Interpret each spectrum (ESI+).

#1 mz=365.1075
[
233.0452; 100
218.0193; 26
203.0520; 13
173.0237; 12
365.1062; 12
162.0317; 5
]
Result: Unassigned. Observed at 476 s.

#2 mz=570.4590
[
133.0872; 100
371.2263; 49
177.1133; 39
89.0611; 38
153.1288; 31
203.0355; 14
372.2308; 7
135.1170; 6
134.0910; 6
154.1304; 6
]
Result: Ion C29H64NO9+, likely [M+NH4]+ of C29H60O9; structure open. Likely class: Organooxygen compounds. Observed at 486 s.
Annotated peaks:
- 177.1133 C8H17O4+
- 153.1288 C10H17O+
- 135.1170 C10H15+
- 133.0872 C6H13O3+
- 89.0611 C4H9O2+
Chance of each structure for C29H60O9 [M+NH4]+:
- CCCCCCCCCCCC(C)OCCOCCOCCOCCOCCOCCOCCOCCO 0.26
- CCCCCCCCCCCCCOCCOCCOCCOCCOCCOCCOCCOCCO 0.14
- CCCCCCCCCCC(CC)OCCOCCOCCOCCOCCOCCOCCOCCO (in silico) 0.04
- CCCCCCC(CCCCCC)OCCOCCOCCOCCOCCOCCOCCOCCO (in silico) 0.03
- none of these 0.53

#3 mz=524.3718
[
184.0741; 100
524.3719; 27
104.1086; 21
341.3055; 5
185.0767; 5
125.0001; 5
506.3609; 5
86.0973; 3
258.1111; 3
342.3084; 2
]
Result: Lipid: LPC 18:0 (C26H54NO7P, [M+H]+). Observed at 458 s.
Annotated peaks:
- 524.3719 C26H55NO7P+ (precursor)
- 506.3609 C26H53NO6P+ (loss of H2O)
- 341.3055 C21H41O3+ (loss of C5H14NO4P)
- 184.0741 C5H15NO4P+
- 125.0001 C2H6O4P+

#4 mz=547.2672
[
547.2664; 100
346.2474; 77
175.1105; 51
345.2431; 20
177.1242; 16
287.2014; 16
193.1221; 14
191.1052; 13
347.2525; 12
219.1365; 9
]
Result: No annotation. Observed at 487 s.

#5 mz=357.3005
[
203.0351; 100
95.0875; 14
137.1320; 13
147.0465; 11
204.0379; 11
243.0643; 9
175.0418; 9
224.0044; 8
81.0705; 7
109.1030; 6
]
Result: Unassigned. Observed at 458 s.

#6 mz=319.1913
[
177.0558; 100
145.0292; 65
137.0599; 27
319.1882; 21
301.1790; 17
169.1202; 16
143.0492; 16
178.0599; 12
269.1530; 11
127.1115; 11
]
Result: Ion C19H27O4+, likely [M+H]+ of C19H26O4; structure open. Observed at 473 s.
Annotated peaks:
- 319.1882 C19H27O4+ (precursor)
- 177.0558 C10H9O3+ (loss of C9H18O)
- 145.0292 C9H5O2+ (loss of C10H22O2)
- 143.0492 C10H7O+ (loss of C9H20O3)
- 137.0599 C8H9O2+ (loss of C11H18O2)
- 127.1115 C8H15O+ (loss of C11H12O3)
Chance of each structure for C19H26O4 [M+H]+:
- CCCCCCCC(O)=CC(=O)C=Cc1ccc(O)c(OC)c1 0.44
- none of these 0.56

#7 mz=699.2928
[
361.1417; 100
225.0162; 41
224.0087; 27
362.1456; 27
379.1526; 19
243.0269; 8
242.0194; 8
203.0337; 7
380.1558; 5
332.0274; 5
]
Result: Composition C42H44NaO8+; not identified further. Likely class: Prenol lipids. Observed at 482 s.
Annotated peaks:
- 379.1526 C21H24NaO5+
- 361.1417 C21H22NaO4+
- 243.0269 C11H8NaO5+
- 225.0162 C11H6NaO4+
- 203.0337 C11H7O4+

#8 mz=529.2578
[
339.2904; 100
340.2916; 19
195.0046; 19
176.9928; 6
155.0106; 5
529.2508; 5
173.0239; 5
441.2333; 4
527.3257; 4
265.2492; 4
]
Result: Unknown. Observed at 436 s.

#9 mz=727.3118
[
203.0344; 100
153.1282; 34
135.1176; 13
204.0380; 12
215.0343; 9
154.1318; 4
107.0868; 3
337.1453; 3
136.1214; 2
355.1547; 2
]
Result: Composition C42H47O11+; not identified further. Likely class: Coumarins and derivatives. Observed at 478 s.
Annotated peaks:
- 215.0343 C12H7O4+
- 203.0344 C11H7O4+
- 153.1282 C10H17O+
- 135.1176 C10H15+

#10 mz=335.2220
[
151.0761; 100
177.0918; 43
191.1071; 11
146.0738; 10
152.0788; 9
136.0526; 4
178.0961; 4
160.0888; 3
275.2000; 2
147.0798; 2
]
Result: Composition C20H31O4+; not identified further. Observed at 449 s.
Annotated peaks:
- 191.1071 C12H15O2+ (loss of C8H16O2)
- 177.0918 C11H13O2+ (loss of C9H18O2)
- 151.0761 C9H11O2+ (loss of C11H20O2)

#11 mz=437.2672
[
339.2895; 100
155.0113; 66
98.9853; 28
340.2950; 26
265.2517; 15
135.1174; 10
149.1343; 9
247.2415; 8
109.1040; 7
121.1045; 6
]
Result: Ion C21H42O7P+, likely [M+H]+ of C21H41O7P; structure open. Likely class: Glycerophospholipids. Observed at 456 s.
Annotated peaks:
- 339.2895 C21H39O3+ (loss of H3PO4)
- 155.0113 C3H8O5P+
- 135.1174 C10H15+
- 98.9853 H4O4P+

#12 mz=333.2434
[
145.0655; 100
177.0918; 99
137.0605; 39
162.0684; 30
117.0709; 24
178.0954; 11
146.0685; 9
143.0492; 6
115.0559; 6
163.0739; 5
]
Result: C21H34O4, seen as [M+H-H2O]+. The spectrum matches 10-Gingerol, CCCCCCCCCC(O)CC(=O)CCc1ccc(O)c(OC)c1 (MSI level 2). Chain, branch and double-bond positions are not determined. Belongs to Benzenoids / Phenols. Observed at 440 s.
Annotated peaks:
- 177.0918 C11H13O2+ (loss of C10H20O)
- 162.0684 C10H10O2+•
- 145.0655 C10H9O+ (loss of C11H24O2)
- 137.0605 C8H9O2+ (loss of C13H24O)
- 117.0709 C9H9+

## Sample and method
Source given for the study: food metagenome
Acquired on: maXis
This injection: material: Fruit_juice_NFS; extract: ethanol; method: C18 RP-UHPLC, positive mode, maXis Impact
Project: GFOP - Food - Plate8 normalLQ
